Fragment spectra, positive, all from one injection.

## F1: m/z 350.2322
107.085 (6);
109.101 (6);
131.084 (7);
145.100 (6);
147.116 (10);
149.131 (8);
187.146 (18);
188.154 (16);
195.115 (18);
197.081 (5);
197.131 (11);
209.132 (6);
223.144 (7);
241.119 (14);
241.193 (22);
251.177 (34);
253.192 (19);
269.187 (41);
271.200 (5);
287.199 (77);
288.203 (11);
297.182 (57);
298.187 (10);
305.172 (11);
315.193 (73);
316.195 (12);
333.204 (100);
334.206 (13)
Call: C20H32NO4+; most likely C20H28O4 as [M+NH4]+. No structure assigned. Retention 2.6 min.

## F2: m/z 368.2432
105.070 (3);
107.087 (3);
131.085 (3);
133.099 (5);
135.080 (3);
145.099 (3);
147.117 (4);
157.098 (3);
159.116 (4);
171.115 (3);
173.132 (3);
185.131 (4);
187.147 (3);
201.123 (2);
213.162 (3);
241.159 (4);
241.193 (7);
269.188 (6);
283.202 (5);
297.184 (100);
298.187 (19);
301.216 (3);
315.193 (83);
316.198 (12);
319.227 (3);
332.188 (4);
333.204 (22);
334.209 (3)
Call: C20H34NO5+; most likely C20H30O5 as [M+NH4]+. No structure assigned. Retention 2.6 min.

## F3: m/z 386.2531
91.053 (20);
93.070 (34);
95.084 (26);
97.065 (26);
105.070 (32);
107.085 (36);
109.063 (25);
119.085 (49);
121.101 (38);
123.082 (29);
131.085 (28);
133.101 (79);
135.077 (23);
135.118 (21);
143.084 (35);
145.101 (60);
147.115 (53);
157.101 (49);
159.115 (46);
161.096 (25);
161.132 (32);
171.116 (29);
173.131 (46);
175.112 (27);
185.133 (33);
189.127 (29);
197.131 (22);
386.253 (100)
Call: Level 3: related to the [M+NH4]+ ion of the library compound, CC1CCC2(C)C(CC(O)C(O)C23CO3)C1(C)CCC1=CC(=O)OC1O, with +H2 (+2.0157 Da). So [M+NH4]+ of C20H32O6. The scaffold is a hypothesis. Retention 2.6 min.

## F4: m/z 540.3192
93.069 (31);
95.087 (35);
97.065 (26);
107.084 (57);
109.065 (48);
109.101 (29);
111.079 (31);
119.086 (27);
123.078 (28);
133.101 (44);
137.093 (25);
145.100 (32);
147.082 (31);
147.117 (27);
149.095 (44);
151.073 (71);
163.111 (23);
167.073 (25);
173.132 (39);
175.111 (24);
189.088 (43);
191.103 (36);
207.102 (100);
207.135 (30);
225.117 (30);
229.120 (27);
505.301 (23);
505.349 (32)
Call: Ion formula C28H46NO9+; adduct and structure open. Retention 2.6 min.

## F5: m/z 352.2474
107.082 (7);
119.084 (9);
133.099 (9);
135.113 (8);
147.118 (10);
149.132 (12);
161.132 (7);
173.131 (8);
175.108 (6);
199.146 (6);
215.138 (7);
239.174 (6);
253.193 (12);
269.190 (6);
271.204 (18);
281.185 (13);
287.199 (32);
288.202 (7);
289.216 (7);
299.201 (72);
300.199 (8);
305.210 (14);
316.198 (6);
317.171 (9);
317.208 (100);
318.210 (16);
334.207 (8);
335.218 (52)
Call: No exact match. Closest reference: Isolactarorufin, CC1(C)CC2C(C1)C(C)(O)C13CC1(COC3=O)C2O ([M+NH4]+ 284.1856), shifted by +68.0626 (+C5H8). Ion C20H34NO4+, neutral C20H30O4. The scaffold is a hypothesis. Retention 2.6 min.

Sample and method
Sample origin: Euphorbia milii
Mass spectrometer: Maxis II q-TOF
Preparation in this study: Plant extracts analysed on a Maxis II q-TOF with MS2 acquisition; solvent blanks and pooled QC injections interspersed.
Dataset: Various plant parts
Keywords: Euphorbia, LC-MS
